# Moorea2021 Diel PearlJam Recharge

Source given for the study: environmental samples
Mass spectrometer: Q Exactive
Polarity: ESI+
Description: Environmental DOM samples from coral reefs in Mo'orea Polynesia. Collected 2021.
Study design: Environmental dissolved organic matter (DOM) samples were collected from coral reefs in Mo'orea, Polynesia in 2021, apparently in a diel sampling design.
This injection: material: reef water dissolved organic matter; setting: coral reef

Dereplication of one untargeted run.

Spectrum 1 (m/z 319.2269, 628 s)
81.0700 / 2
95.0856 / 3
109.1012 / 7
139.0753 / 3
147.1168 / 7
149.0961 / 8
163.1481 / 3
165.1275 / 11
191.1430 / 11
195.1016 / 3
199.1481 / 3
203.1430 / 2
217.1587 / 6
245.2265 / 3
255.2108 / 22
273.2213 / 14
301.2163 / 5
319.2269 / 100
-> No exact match. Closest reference: 7-hydroxy-1,4a-dimethyl-9-oxo-7-propan-2-yl-2,3,4,4b,5,6,10,10a-octahydrophenanthrene-1-carboxylic acid, CC(C)C1(O)C=C2C(=O)CC3C(C)(C(=O)O)CCCC3(C)C2CC1 ([M+H-H2O]+ 317.2111), shifted by +2.0157 (+H2). 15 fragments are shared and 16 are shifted. That gives C20H31O3+. Most simply two more hydrogens (a reduced form), position undetermined. The formula is firmer than the structure.
Peak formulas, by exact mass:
m/z 81.0700 C6H9+
m/z 95.0856 C7H11+
m/z 109.1012 C8H13+
m/z 139.0753 C8H11O2+
m/z 147.1168 C11H15+
m/z 149.0961 C10H13O+
m/z 163.1481 C12H19+
m/z 165.1275 C11H17O+
m/z 191.1430 C13H19O+
m/z 199.1481 C15H19+
m/z 203.1430 C14H19O+
m/z 217.1587 C15H21O+
m/z 245.2265 C18H29+ (C2H2O3 lost)
m/z 255.2108 C19H27+ (CH2O2 + H2O lost)
m/z 273.2213 C19H29O+ (CH2O2 lost)
m/z 301.2163 C20H29O2+ (H2O lost)
m/z 319.2269 C20H31O3+ precursor

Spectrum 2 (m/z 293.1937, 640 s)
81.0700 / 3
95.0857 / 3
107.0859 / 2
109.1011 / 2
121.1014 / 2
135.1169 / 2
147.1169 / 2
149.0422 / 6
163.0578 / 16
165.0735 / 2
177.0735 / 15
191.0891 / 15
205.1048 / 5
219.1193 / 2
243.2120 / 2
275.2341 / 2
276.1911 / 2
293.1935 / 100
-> The ion is C18H29OS+.
Peak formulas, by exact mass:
m/z 81.0700 C6H9+
m/z 95.0857 C7H11+
m/z 107.0859 C8H11+
m/z 109.1011 C8H13+
m/z 121.1014 C9H13+
m/z 135.1169 C10H15+
m/z 147.1169 C11H15+
m/z 149.0422 C9H9S+
m/z 163.0578 C10H11S+
m/z 165.0735 C10H13S+
m/z 177.0735 C11H13S+
m/z 191.0891 C12H15S+
m/z 205.1048 C13H17S+ (C5H12O lost)
m/z 243.2120 C18H27+ (H2OS lost)
m/z 276.1911 C18H28S+•
m/z 293.1935 C18H29OS+ precursor

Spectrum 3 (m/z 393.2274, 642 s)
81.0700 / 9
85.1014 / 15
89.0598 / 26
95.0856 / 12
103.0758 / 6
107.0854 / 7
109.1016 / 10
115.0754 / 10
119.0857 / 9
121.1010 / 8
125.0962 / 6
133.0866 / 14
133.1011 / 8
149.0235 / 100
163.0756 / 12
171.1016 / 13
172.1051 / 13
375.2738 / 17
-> Ion C22H33O6+, likely [M+H]+ of C22H32O6; structure open.
Peak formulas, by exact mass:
m/z 81.0700 C6H9+
m/z 85.1014 C6H13+
m/z 95.0856 C7H11+
m/z 103.0758 C5H11O2+
m/z 107.0854 C8H11+
m/z 109.1016 C8H13+
m/z 115.0754 C6H11O2+
m/z 119.0857 C9H11+
m/z 121.1010 C9H13+
m/z 125.0962 C8H13O+
m/z 133.1011 C10H13+
m/z 149.0235 C8H5O3+
m/z 163.0756 C10H11O2+
m/z 171.1016 C9H15O3+

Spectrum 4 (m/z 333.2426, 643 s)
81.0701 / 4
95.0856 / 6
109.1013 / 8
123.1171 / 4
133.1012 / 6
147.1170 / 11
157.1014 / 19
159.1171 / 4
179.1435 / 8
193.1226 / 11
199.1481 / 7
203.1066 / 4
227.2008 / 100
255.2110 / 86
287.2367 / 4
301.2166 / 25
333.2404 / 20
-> The ion is C21H33O3+.
Peak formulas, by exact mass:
m/z 81.0701 C6H9+
m/z 95.0856 C7H11+
m/z 109.1013 C8H13+
m/z 123.1171 C9H15+
m/z 133.1012 C10H13+
m/z 147.1170 C11H15+
m/z 157.1014 C12H13+
m/z 159.1171 C12H15+
m/z 179.1435 C12H19O+
m/z 193.1226 C12H17O2+
m/z 199.1481 C15H19+
m/z 203.1066 C13H15O2+
m/z 227.2008 C14H27O2+
m/z 255.2110 C19H27+ (C2H6O3 lost)
m/z 287.2367 C20H31O+ (CH2O2 lost)
m/z 301.2166 C20H29O2+ (CH4O lost)
m/z 333.2404 C21H33O3+ precursor

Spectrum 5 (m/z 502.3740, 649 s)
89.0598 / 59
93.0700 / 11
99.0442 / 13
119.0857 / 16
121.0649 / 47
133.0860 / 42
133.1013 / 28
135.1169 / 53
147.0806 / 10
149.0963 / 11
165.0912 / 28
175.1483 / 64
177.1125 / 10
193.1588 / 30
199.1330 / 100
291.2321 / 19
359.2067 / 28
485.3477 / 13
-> Ion formula probably C27H52NO7+.
Peak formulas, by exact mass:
m/z 93.0700 C7H9+
m/z 99.0442 C5H7O2+
m/z 119.0857 C9H11+
m/z 121.0649 C8H9O+
m/z 133.1013 C10H13+
m/z 135.1169 C10H15+
m/z 147.0806 C10H11O+
m/z 149.0963 C10H13O+
m/z 165.0912 C10H13O2+
m/z 175.1483 C13H19+
m/z 193.1588 C13H21O+
m/z 199.1330 C11H19O3+
m/z 359.2067 C18H31O7+
m/z 485.3477 C27H49O7+ (NH3 lost)
